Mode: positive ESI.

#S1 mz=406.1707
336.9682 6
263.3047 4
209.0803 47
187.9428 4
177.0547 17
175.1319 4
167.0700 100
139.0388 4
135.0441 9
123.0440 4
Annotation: Ion C17H28NO10+, likely [M+NH4]+ of C17H24O10; structure open. Class: Organooxygen compounds. Confidence 0.91. Observed at 5.9 min.
Possible structures for C17H24O10 [M+NH4]+ (probability): 16% COc1cc(CCC(=O)O)cc(OC)c1OC1OC(CO)C(O)C(O)C1O (in silico); 3% COc1cc(CCC(=O)OC2OC(CO)C(O)C(O)C2O)cc(OC)c1O (in silico); 81% something else
Peaks: 123.0440: C7H7O2+; 135.0441: C8H7O2+; 139.0388: C7H7O3+; 167.0700: C9H11O3+; 177.0547: C10H9O3+; 209.0803: C11H13O4+

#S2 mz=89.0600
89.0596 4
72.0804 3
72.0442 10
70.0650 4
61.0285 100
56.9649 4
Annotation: The ion is C4H9O2+. Possibly formed in the source. Confidence 0.91. Observed at 5.7 min.
Peaks: 61.0285: C2H5O2+ loss of C2H4; 89.0596: C4H9O2+ (precursor)

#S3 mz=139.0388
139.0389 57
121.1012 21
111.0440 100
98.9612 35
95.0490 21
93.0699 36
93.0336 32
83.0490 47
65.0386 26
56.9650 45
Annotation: The ion is C7H7O3+. Confidence 1.00. Observed at 7.3 min.
Peaks: 65.0386: C5H5+ loss of C2H2O3; 83.0490: C5H7O+ loss of C2O2; 93.0336: C6H5O+ loss of CH2O2; 95.0490: C6H7O+ loss of CO2; 111.0440: C6H7O2+ loss of CO; 139.0389: C7H7O3+ (precursor)

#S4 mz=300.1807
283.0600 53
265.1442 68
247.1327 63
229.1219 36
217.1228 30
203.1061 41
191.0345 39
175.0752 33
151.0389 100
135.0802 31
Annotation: Ion C15H26NO5+, likely [M+NH4]+ of C15H22O5; structure open. Confidence 0.94. Observed at 7.1 min.
Peaks: 135.0802: C9H11O+; 151.0389: C8H7O3+; 203.1061: C13H15O2+ loss of C2H11NO3; 217.1228: C14H17O2+ loss of CH9NO3; 229.1219: C15H17O2+ loss of H9NO3; 247.1327: C15H19O3+ loss of 2 H2O + NH3

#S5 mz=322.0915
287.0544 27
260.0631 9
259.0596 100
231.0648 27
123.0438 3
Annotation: The ion is C15H16NO7+. Confidence 0.99. Observed at 7.3 min.
Peaks: 231.0648: C13H11O4+ loss of C2H5NO3; 259.0596: C14H11O5+ loss of CH5NO2; 287.0544: C15H11O6+ loss of H2O + NH3

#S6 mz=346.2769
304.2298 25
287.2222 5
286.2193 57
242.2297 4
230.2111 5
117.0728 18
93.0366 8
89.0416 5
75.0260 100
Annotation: Best formula C19H39NO2S as [M+H]+; not identified further. Observed at 6.9 min.
Peaks: 75.0260: C3H7S+; 89.0416: C4H9S+; 93.0366: C3H9OS+; 117.0728: C6H13S+; 230.2111: C13H28NO2+; 286.2193: C16H32NOS+ loss of C3H8O; 304.2298: C16H34NO2S+ loss of C3H6

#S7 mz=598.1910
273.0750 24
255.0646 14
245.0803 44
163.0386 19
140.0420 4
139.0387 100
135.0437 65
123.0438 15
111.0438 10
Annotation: Ion C30H32NO12+, likely [M+NH4]+ of C30H28O12; structure open. Confidence 0.95. Observed at 5.8 min.
Peaks: 111.0438: C6H7O2+; 123.0438: C7H7O2+; 135.0437: C8H7O2+; 139.0387: C7H7O3+; 163.0386: C9H7O3+; 245.0803: C14H13O4+; 255.0646: C15H11O4+; 273.0750: C15H13O5+

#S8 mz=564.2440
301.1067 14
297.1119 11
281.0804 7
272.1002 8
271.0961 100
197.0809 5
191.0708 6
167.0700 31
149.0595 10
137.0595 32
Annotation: Ion C28H38NO11+, likely [M+NH4]+ of C28H34O11; structure open. Confidence 0.97. Observed at 7.5 min.
Peaks: 137.0595: C8H9O2+; 149.0595: C9H9O2+; 167.0700: C9H11O3+; 191.0708: C11H11O3+; 197.0809: C10H13O4+; 271.0961: C16H15O4+; 281.0804: C17H13O4+; 297.1119: C18H17O4+; 301.1067: C17H17O5+

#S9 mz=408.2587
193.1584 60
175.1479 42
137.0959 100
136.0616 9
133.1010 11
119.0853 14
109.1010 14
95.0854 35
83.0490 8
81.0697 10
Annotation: Ion C19H38NO8+, likely [M+NH4]+ of C19H34O8; structure open. Confidence 0.98. Observed at 6.3 min.
Peaks: 81.0697: C6H9+; 83.0490: C5H7O+; 95.0854: C7H11+; 109.1010: C8H13+; 119.0853: C9H11+; 133.1010: C10H13+; 137.0959: C9H13O+; 175.1479: C13H19+; 193.1584: C13H21O+

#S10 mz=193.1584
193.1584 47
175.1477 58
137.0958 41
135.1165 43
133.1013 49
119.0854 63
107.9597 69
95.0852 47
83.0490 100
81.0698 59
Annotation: The ion is C13H21O+. Confidence 1.00. May be an in-source fragment of S9. Observed at 6.3 min.
Peaks: 81.0698: C6H9+; 83.0490: C5H7O+; 95.0852: C7H11+ loss of C6H10O; 119.0854: C9H11+ loss of C4H10O; 133.1013: C10H13+ loss of C3H8O; 135.1165: C10H15+ loss of C3H6O; 137.0958: C9H13O+ loss of C4H8; 175.1477: C13H19+ loss of H2O; 193.1584: C13H21O+ (precursor)

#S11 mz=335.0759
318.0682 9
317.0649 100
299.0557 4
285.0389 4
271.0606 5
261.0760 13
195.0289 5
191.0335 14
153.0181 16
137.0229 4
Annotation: Ion C16H15O8+, likely [M+H]+ of C16H14O8; structure open. Confidence 0.99. Observed at 7.0 min.
Possible structures for C16H14O8 [M+H]+ (probability): 19% COc1c(O)cc(CC2(O)Oc3cc(O)cc(O)c3C2=O)cc1O; 5% COc1cc(C2(O)CC(=O)c3c(O)cc(O)cc3O2)cc(O)c1O; 4% COc1c(O)cc(C2(O)CC(=O)c3c(O)cc(O)cc3O2)cc1O; 72% something else
Peaks: 137.0229: C7H5O3+; 153.0181: C7H5O4+; 191.0335: C10H7O4+; 195.0289: C9H7O5+; 261.0760: C14H13O5+ loss of C2H2O3; 271.0606: C15H11O5+ loss of CH2O2 + H2O; 285.0389: C15H9O6+ loss of CH6O2; 299.0557: C16H11O6+ loss of 2 H2O; 317.0649: C16H13O7+ loss of H2O

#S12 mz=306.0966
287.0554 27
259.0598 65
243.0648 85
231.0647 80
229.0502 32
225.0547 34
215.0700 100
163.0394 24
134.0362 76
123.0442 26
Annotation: Ion C15H16NO6+, likely [M+NH4]+ of C15H12O6; structure open. Confidence 1.00. Observed at 5.7 min.
Possible structures for C15H12O6 [M+NH4]+ (probability): 16% Fustin, O=C1c2ccc(O)cc2OC(c2ccc(O)c(O)c2)C1O; 7% O=C(O)C(=Cc1ccc(O)c(O)c1)c1cc(O)cc(O)c1; 77% something else
Peaks: 123.0442: C7H7O2+; 134.0362: C8H6O2+•; 163.0394: C9H7O3+; 215.0700: C13H11O3+ loss of C2H5NO3; 225.0547: C14H9O3+ loss of CH7NO3; 229.0502: C13H9O4+ loss of C2H7NO2; 231.0647: C13H11O4+ loss of C2H5NO2; 243.0648: C14H11O4+ loss of CH5NO2; 259.0598: C14H11O5+ loss of CH5NO

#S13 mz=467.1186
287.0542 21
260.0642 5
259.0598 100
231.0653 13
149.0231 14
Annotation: Level 3: related to the [M+H]+ ion of Hovetrichoside C, O=C1c2c(OC3OC(CO)C(O)C(O)C3O)cc(O)cc2OC1(O)Cc1ccc(O)cc1, with +O (+15.9949 Da). 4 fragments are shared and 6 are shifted. Ion C21H23O12+, neutral C21H22O12. Reads as an extra oxygen (hydroxylated or oxidized form). The scaffold is a hypothesis. Observed at 6.6 min.
Peaks: 149.0231: C8H5O3+; 231.0653: C13H11O4+; 259.0598: C14H11O5+; 287.0542: C15H11O6+

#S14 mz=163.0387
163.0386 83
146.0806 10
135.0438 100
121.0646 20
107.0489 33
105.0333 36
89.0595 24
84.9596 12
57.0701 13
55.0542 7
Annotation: The ion is C9H7O3+. Confidence 1.00. Observed at 7.0 min.
Peaks: 105.0333: C7H5O+ loss of C2H2O2; 107.0489: C7H7O+ loss of C2O2; 135.0438: C8H7O2+ loss of CO; 163.0386: C9H7O3+ (precursor)

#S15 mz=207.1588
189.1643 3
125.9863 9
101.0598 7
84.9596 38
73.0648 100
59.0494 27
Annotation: Ion C10H23O4+, likely [M+H]+ of C10H22O4; structure open. Class: Organooxygen compounds. Confidence 0.96. Observed at 7.3 min.
Possible structures for C10H22O4 [M+H]+ (probability): 34% COCC(C)OCC(C)OCC(C)O; 4% 2-[2-(2-methoxypropoxy)propoxy]propan-1-ol, COC(C)COC(C)COC(C)CO; 62% something else
Peaks: 59.0494: C3H7O+; 73.0648: C4H9O+; 101.0598: C5H9O2+

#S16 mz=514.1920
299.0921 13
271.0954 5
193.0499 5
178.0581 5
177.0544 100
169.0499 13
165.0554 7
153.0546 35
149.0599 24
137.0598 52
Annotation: Ion C23H32NO12+, likely [M+NH4]+ of C23H28O12; structure open. Class: Flavonoids. Confidence 1.00. Observed at 7.1 min.
Peaks: 137.0598: C8H9O2+; 149.0599: C9H9O2+; 153.0546: C8H9O3+; 165.0554: C9H9O3+; 169.0499: C8H9O4+; 177.0544: C10H9O3+; 193.0499: C10H9O4+; 271.0954: C16H15O4+

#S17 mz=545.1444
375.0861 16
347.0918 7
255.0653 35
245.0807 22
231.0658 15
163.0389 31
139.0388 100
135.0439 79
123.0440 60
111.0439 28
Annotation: The ion is C30H25O10+. Class: Flavonoids. Confidence 1.00. Observed at 6.8 min.
Peaks: 111.0439: C6H7O2+; 123.0440: C7H7O2+; 135.0439: C8H7O2+; 139.0388: C7H7O3+; 163.0389: C9H7O3+; 231.0658: C13H11O4+; 245.0807: C14H13O4+; 255.0653: C15H11O4+; 347.0918: C21H15O5+; 375.0861: C22H15O6+

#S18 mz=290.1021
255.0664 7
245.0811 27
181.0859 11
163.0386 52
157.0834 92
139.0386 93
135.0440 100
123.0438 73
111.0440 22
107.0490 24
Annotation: The ion is C15H16NO5+. Confidence 1.00. Observed at 6.0 min.
Peaks: 107.0490: C7H7O+; 111.0440: C6H7O2+; 123.0438: C7H7O2+; 135.0440: C8H7O2+; 139.0386: C7H7O3+; 163.0386: C9H7O3+; 181.0859: C10H13O3+; 245.0811: C14H13O4+ loss of CH3NO

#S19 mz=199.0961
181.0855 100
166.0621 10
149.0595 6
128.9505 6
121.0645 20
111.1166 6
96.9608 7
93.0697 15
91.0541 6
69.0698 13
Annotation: Ion C10H15O4+, likely [M+H]+ of C10H14O4; structure open. Class: Phenols. Confidence 0.99. Observed at 5.8 min.
Peaks: 69.0698: C5H9+; 91.0541: C7H7+; 93.0697: C7H9+; 111.1166: C8H15+ loss of C2O4; 121.0645: C8H9O+ loss of C2H6O3; 149.0595: C9H9O2+ loss of CH6O2; 166.0621: C9H10O3+•; 181.0855: C10H13O3+ loss of H2O

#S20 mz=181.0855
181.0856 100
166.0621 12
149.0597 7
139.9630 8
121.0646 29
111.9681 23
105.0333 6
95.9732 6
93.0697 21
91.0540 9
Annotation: The ion is C10H13O3+. Confidence 0.98. Observed at 5.8 min.
Peaks: 91.0540: C7H7+ loss of C3H6O3; 93.0697: C7H9+ loss of C3H4O3; 105.0333: C7H5O+ loss of C3H8O2; 121.0646: C8H9O+ loss of C2H4O2; 149.0597: C9H9O2+ loss of CH4O; 166.0621: C9H10O3+•; 181.0856: C10H13O3+ (precursor)

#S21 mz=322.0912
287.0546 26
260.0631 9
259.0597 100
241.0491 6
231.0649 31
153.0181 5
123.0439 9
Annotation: Ion C15H16NO7+, likely [M+NH4]+ of C15H12O7; structure open. Confidence 0.99. Observed at 6.9 min.
Possible structures for C15H12O7 [M+NH4]+ (probability): 10% alphitonin, O=C1c2c(O)cc(O)cc2OC1(O)Cc1ccc(O)c(O)c1; 90% something else
Peaks: 123.0439: C7H7O2+; 153.0181: C7H5O4+; 231.0649: C13H11O4+ loss of C2H5NO3; 241.0491: C14H9O4+ loss of CH7NO3; 259.0597: C14H11O5+ loss of CH5NO2; 287.0546: C15H11O6+ loss of H2O + NH3

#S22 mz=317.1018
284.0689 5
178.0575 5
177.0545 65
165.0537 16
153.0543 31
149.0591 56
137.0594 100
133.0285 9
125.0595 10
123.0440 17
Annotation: Ion C17H17O6+, likely [M+H]+ of C17H16O6; structure open. Class: Isoflavonoids. Confidence 0.98. Observed at 7.4 min.
Peaks: 123.0440: C7H7O2+; 125.0595: C7H9O2+; 133.0285: C8H5O2+; 137.0594: C8H9O2+; 149.0591: C9H9O2+; 153.0543: C8H9O3+; 165.0537: C9H9O3+; 177.0545: C10H9O3+

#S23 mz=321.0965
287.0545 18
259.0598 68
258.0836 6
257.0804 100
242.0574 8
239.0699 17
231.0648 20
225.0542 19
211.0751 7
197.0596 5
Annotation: Ion C16H17O7+, likely [M+H]+ of C16H16O7; structure open. Class: Anthracenes. Confidence 0.98. Observed at 7.5 min.
Peaks: 197.0596: C13H9O2+; 211.0751: C14H11O2+; 225.0542: C14H9O3+ loss of C2H8O4; 231.0648: C13H11O4+ loss of C3H6O3; 239.0699: C15H11O3+ loss of CH6O4; 257.0804: C15H13O4+ loss of CH2O2 + H2O; 259.0598: C14H11O5+ loss of C2H6O2; 287.0545: C15H11O6+ loss of CH6O

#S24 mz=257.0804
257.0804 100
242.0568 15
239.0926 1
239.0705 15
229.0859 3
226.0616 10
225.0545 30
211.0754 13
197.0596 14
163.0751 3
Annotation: The ion is C15H13O4+. Class: Phenanthrenes and derivatives. Confidence 1.00. Possibly an in-source product of S23. Observed at 7.5 min.
Peaks: 197.0596: C13H9O2+ loss of C2H4O2; 211.0754: C14H11O2+ loss of CH2O2; 225.0545: C14H9O3+ loss of CH4O; 226.0616: C14H10O3+•; 229.0859: C14H13O3+ loss of CO; 239.0705: C15H11O3+ loss of H2O; 242.0568: C14H10O4+•; 257.0804: C15H13O4+ (precursor)

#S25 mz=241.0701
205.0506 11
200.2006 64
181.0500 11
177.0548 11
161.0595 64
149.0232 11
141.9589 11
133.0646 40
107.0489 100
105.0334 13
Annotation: Ion C11H13O6+, likely [M+H]+ of C11H12O6; structure open. Confidence 0.91. Observed at 6.5 min.
Peaks: 105.0334: C7H5O+; 107.0489: C7H7O+; 133.0646: C9H9O+; 149.0232: C8H5O3+ loss of C3H8O3; 161.0595: C10H9O2+ loss of CH4O4; 177.0548: C10H9O3+ loss of CH2O2 + H2O; 181.0500: C9H9O4+ loss of C2H4O2

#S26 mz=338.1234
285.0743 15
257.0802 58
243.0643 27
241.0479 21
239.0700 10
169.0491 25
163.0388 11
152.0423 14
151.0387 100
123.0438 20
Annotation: Ion C16H20NO7+, likely [M+NH4]+ of C16H16O7; structure open. Confidence 0.92. Observed at 7.0 min.
Peaks: 123.0438: C7H7O2+; 151.0387: C8H7O3+; 163.0388: C9H7O3+; 169.0491: C8H9O4+; 239.0700: C15H11O3+ loss of CH9NO4; 243.0643: C14H11O4+ loss of C2H9NO3; 257.0802: C15H13O4+ loss of CH7NO3

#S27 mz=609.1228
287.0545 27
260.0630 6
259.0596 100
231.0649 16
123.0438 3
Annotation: The ion is C30H25O14+. Confidence 0.96. Observed at 7.4 min.
Possible structures for C15H12O7 [2M+H]+ (probability): 30% Taxifolin, O=C1c2c(O)cc(O)cc2OC(c2ccc(O)c(O)c2)C1O; 28% alphitonin, O=C1c2c(O)cc(O)cc2OC1(O)Cc1ccc(O)c(O)c1; 7% O=C1c2c(O)cc(O)cc2OC(c2c(O)cccc2O)C1O; 4% O=C1c2c(O)cc(O)cc2OC(c2cc(O)cc(O)c2)C1O; 31% something else
Peaks: 231.0649: C13H11O4+; 259.0596: C14H11O5+; 287.0545: C15H11O6+

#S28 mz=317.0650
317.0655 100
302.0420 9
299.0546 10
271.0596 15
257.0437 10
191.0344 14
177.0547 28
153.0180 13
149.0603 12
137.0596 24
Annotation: The ion is C16H13O7+. Confidence 1.00. Observed at 6.9 min.
Peaks: 137.0596: C8H9O2+; 149.0603: C9H9O2+; 153.0180: C7H5O4+; 177.0547: C10H9O3+; 191.0344: C10H7O4+; 257.0437: C14H9O5+ loss of C2H4O2; 271.0596: C15H11O5+ loss of CH2O2; 299.0546: C16H11O6+ loss of H2O; 302.0420: C15H10O7+•; 317.0655: C16H13O7+ (precursor)

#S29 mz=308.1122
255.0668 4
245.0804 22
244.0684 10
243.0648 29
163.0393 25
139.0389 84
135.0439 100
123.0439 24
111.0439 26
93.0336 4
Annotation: Ion C15H18NO6+, likely [M+NH4]+ of C15H14O6; structure open. Confidence 0.98. Observed at 5.9 min.
Possible structures for C15H14O6 [M+NH4]+ (probability): 12% O=C(O)C(Cc1ccc(O)c(O)c1)c1ccc(O)c(O)c1 (in silico); 3% 3,4,2',4',alpha-Pentahydroxydihydrochalcone, O=C(c1ccc(O)cc1O)C(O)Cc1ccc(O)c(O)c1; 3% 2-(3,4-dihydroxyphenyl)-3,4-dihydro-2H-chromene-3,4,8-triol, Oc1ccc(C2Oc3c(O)cccc3C(O)C2O)cc1O; 82% something else
Peaks: 111.0439: C6H7O2+; 123.0439: C7H7O2+; 135.0439: C8H7O2+; 139.0389: C7H7O3+; 163.0393: C9H7O3+; 243.0648: C14H11O4+ loss of CH7NO2; 245.0804: C14H13O4+ loss of CH5NO2

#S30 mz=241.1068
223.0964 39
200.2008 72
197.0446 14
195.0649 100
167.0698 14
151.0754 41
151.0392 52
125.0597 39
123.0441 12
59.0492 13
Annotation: Ion C12H17O5+, likely [M+H]+ of C12H16O5; structure open. Confidence 0.93. Observed at 6.8 min.
Peaks: 59.0492: C3H7O+; 123.0441: C7H7O2+; 125.0597: C7H9O2+; 151.0392: C8H7O3+ loss of C4H10O2; 151.0754: C9H11O2+ loss of C3H6O3; 167.0698: C9H11O3+ loss of C3H6O2; 195.0649: C10H11O4+ loss of C2H6O; 197.0446: C9H9O5+ loss of C3H8; 223.0964: C12H15O4+ loss of H2O

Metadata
Organisms in the study include: Bacteria, Fungi
MS platform: Q Exactive Plus
Study design: Thirty wood species were naturally inoculated, wetted and held at high humidity to study how wood extractive chemistry relates to microbial growth. Wood shavings and surface swab extracts were profiled by reverse phase LC-MS/MS.
Material: wood shavings extract
Extract: 50% methanol soak
Method: reverse phase LC-MS/MS, Q Exactive Plus
Data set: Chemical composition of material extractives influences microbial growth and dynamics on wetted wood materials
